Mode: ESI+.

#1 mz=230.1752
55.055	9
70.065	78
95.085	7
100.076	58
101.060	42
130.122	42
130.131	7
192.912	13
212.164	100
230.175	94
Ion formula C12H24NO3+; adduct and structure open. Confidence 1.00. It comes off at 153 s.
Assigned peaks: m/z 55.055 C4H7+; m/z 70.065 C4H8N+; m/z 95.085 C7H11+; m/z 100.076 C5H10NO+; m/z 101.060 C5H9O2+; m/z 130.122 C7H16NO+; m/z 212.164 C12H22NO2+; m/z 230.175 C12H24NO3+ (precursor)

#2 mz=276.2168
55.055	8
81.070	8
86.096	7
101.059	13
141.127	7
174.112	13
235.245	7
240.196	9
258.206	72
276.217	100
Likely formula C14H29NO4 ([M+H]+, ion C14H30NO4+). Confidence 0.81. It comes off at 163 s.
Assigned peaks: m/z 55.055 C4H7+; m/z 81.070 C6H9+; m/z 86.096 C5H12N+; m/z 101.059 C5H9O2+; m/z 141.127 C9H17O+; m/z 174.112 C8H16NO3+; m/z 240.196 C14H26NO2+; m/z 258.206 C14H28NO3+; m/z 276.217 C14H30NO4+ (precursor)

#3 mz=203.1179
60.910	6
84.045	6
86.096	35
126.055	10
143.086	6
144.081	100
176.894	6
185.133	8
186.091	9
Likely formula C12H14N2O ([M+H]+, ion C12H15N2O+). Class: Indoles and derivatives. Confidence 0.95. It comes off at 197 s.
Chance of each structure for C12H14N2O [M+H]+: 0.19 N-Acetyltryptamine, CC(=O)NCCc1c[nH]c2ccccc12; 0.81 other
Assigned peaks: m/z 84.045 C4H6NO+; m/z 143.086 C11H11+; m/z 144.081 C10H10N+; m/z 186.091 C12H12NO+

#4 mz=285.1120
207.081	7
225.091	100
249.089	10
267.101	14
Likely formula C17H16O4 ([M+H]+, ion C17H17O4+). Confidence 0.91. It comes off at 198 s.
Assigned peaks: m/z 207.081 C15H11O+; m/z 225.091 C15H13O2+; m/z 267.101 C17H15O3+

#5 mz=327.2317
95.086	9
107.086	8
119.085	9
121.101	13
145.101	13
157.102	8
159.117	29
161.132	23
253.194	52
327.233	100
Ion formula C22H31O2+; adduct and structure open. Class: Steroids and steroid derivatives. Confidence 0.99. It comes off at 216 s.
Assigned peaks: m/z 95.086 C7H11+; m/z 107.086 C8H11+; m/z 119.085 C9H11+; m/z 121.101 C9H13+; m/z 145.101 C11H13+; m/z 157.102 C12H13+; m/z 159.117 C12H15+; m/z 161.132 C12H17+; m/z 253.194 C19H25+; m/z 327.233 C22H31O2+ (precursor)

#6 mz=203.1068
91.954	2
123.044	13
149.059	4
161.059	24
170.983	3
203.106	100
Ion formula C13H15O2+; adduct and structure open. Confidence 0.99. It comes off at 222 s.
Chance of each structure for C13H16O3 [M+H-H2O]+: 0.10 spiro[3,4-dihydrochromene-2,1'-cyclopentane]-4,7-diol, Oc1ccc2c(c1)OC1(CCCC1)CC2O; 0.90 other
Assigned peaks: m/z 123.044 C7H7O2+; m/z 149.059 C9H9O2+; m/z 161.059 C10H9O2+; m/z 203.106 C13H15O2+ (precursor)

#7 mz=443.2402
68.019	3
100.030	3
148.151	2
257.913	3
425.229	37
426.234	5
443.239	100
Ion formula C24H36NaO6+; adduct and structure open. Confidence 0.91. It comes off at 237 s.
Assigned peaks: m/z 425.229 C24H34NaO5+; m/z 443.239 C24H36NaO6+ (precursor)

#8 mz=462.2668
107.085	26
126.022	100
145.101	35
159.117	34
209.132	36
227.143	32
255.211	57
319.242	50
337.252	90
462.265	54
Level 3: related to the [M+H-2H2O]+ ion of taurohyocholic acid, CC(CCC(=O)NCCS(=O)(=O)O)C1CCC2C3C(O)C(O)C4CC(O)CCC4(C)C3CCC12C, with -H2O (-18.0106 Da). That gives C26H40NO4S+. The link is tentative. It comes off at 250 s.
Assigned peaks: m/z 107.085 C8H11+; m/z 126.022 C2H8NO3S+; m/z 145.101 C11H13+; m/z 159.117 C12H15+; m/z 209.132 C16H17+; m/z 227.143 C16H19O+; m/z 319.242 C24H31+; m/z 337.252 C24H33O+; m/z 462.265 C26H40NO4S+ (precursor)

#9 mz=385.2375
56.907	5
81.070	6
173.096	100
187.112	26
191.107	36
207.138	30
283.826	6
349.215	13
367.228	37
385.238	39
Ion formula C24H33O4+; adduct and structure open. Class: Steroids and steroid derivatives. Confidence 0.94. It comes off at 250 s.
Assigned peaks: m/z 81.070 C6H9+; m/z 173.096 C12H13O+; m/z 187.112 C13H15O+; m/z 191.107 C12H15O2+; m/z 207.138 C13H19O2+; m/z 349.215 C24H29O2+; m/z 385.238 C24H33O4+ (precursor)

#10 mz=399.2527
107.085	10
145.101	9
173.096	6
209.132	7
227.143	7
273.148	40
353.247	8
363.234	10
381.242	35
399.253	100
Ion formula C25H35O4+; adduct and structure open. Confidence 1.00. It comes off at 250 s.
Assigned peaks: m/z 107.085 C8H11+; m/z 145.101 C11H13+; m/z 173.096 C12H13O+; m/z 209.132 C16H17+; m/z 227.143 C16H19O+; m/z 273.148 C17H21O3+; m/z 353.247 C24H33O2+; m/z 381.242 C25H33O3+; m/z 399.253 C25H35O4+ (precursor)

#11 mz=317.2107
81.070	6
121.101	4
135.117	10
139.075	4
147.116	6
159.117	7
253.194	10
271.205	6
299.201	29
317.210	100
Ion formula C20H29O3+; adduct and structure open. Confidence 0.99. It comes off at 260 s.
Assigned peaks: m/z 81.070 C6H9+; m/z 121.101 C9H13+; m/z 135.117 C10H15+; m/z 139.075 C8H11O2+; m/z 147.116 C11H15+; m/z 159.117 C12H15+; m/z 253.194 C19H25+; m/z 271.205 C19H27O+; m/z 299.201 C20H27O2+; m/z 317.210 C20H29O3+ (precursor)

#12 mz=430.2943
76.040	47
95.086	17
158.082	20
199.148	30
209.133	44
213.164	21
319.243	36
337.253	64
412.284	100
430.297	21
Ion formula C26H40NO4+; adduct and structure open. Class: Steroids and steroid derivatives. Confidence 1.00. It comes off at 269 s.
Assigned peaks: m/z 76.040 C2H6NO2+; m/z 95.086 C7H11+; m/z 158.082 C7H12NO3+; m/z 199.148 C15H19+; m/z 209.133 C16H17+; m/z 213.164 C16H21+; m/z 337.253 C24H33O+; m/z 412.284 C26H38NO3+; m/z 430.297 C26H40NO4+ (precursor)

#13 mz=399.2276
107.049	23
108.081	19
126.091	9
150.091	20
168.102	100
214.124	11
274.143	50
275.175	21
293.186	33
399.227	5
Likely formula C23H30N2O4 ([M+H]+, ion C23H31N2O4+). Confidence 0.84. It comes off at 275 s.
Assigned peaks: m/z 107.049 C7H7O+; m/z 108.081 C7H10N+; m/z 126.091 C7H12NO+; m/z 150.091 C9H12NO+; m/z 168.102 C9H14NO2+; m/z 274.143 C16H20NO3+; m/z 275.175 C16H23N2O2+; m/z 293.186 C16H25N2O3+; m/z 399.227 C23H31N2O4+ (precursor)

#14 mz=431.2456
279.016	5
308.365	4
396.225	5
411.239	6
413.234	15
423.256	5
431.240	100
No annotation. It comes off at 308 s.

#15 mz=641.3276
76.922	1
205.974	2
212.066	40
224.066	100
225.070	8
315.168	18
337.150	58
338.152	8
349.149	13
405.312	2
No annotation. It comes off at 310 s.

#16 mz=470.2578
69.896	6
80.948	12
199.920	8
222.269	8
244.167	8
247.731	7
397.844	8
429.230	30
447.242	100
No confident match or formula. It comes off at 315 s.

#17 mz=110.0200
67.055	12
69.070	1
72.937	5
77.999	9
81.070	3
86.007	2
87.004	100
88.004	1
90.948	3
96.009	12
No confident match or formula. It comes off at 321 s.

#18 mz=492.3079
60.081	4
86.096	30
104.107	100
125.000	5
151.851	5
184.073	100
Lipid: LPC 16:2 (C24H46NO7P, [M+H]+). It comes off at 330 s.
Assigned peaks: m/z 60.081 C3H10N+; m/z 86.096 C5H12N+; m/z 104.107 C5H14NO+; m/z 125.000 C2H6O4P+; m/z 184.073 C5H15NO4P+

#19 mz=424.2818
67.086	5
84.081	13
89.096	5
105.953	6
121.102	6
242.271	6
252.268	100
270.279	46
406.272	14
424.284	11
Likely formula C20H42NO6P ([M+H]+, ion C20H43NO6P+). Class: Glycerophospholipids. Confidence 0.88. It comes off at 364 s.
Assigned peaks: m/z 84.081 C5H10N+; m/z 89.096 C5H13O+; m/z 121.102 C9H13+; m/z 252.268 C17H34N+; m/z 270.279 C17H36NO+; m/z 406.272 C20H41NO5P+; m/z 424.284 C20H43NO6P+ (precursor)

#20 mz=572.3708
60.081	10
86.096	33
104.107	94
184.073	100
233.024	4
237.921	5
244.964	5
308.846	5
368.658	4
lysophosphatidylcholine; LPC 22:4; C30H54NO7P; [M+H]+. It comes off at 390 s.
Assigned peaks: m/z 60.081 C3H10N+; m/z 86.096 C5H12N+; m/z 104.107 C5H14NO+; m/z 184.073 C5H15NO4P+

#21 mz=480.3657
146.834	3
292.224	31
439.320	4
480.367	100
Ion formula C26H51NNaO5+; adduct and structure open. Confidence 0.90. It comes off at 442 s.
Assigned peaks: m/z 292.224 C16H31NNaO2+; m/z 480.367 C26H51NNaO5+ (precursor)

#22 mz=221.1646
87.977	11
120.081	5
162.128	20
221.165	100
Ion formula C13H21N2O+; adduct and structure open. Confidence 0.96. It comes off at 703 s.
Assigned peaks: m/z 120.081 C8H10N+; m/z 162.128 C11H16N+; m/z 221.165 C13H21N2O+ (precursor)

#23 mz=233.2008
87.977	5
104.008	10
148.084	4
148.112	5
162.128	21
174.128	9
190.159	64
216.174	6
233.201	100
Likely formula C15H24N2 ([M+H]+, ion C15H25N2+). Confidence 0.88. It comes off at 705 s.
Assigned peaks: m/z 148.112 C10H14N+; m/z 162.128 C11H16N+; m/z 174.128 C12H16N+; m/z 190.159 C13H20N+; m/z 216.174 C15H22N+; m/z 233.201 C15H25N2+ (precursor)

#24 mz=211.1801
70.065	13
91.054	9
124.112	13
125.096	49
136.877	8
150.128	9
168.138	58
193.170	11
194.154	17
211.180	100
Likely formula C12H22N2O ([M+H]+, ion C12H23N2O+). Confidence 0.72. It comes off at 705 s.
Assigned peaks: m/z 70.065 C4H8N+; m/z 91.054 C7H7+; m/z 124.112 C8H14N+; m/z 125.096 C8H13O+; m/z 150.128 C10H16N+; m/z 168.138 C10H18NO+; m/z 193.170 C12H21N2+; m/z 194.154 C12H20NO+; m/z 211.180 C12H23N2O+ (precursor)

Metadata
Source: Rattus norvegicus
Mass spectrometer: Q Exactive
Study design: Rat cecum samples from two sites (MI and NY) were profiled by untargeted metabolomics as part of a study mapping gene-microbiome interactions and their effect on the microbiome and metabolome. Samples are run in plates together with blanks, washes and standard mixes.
Run details: method: C18 reverse phase, positive mode, Q Exactive; extract: 50% MeOH; material: cecum; setting: site NY
Project: CMI - SEED - Cecum Metabolomics
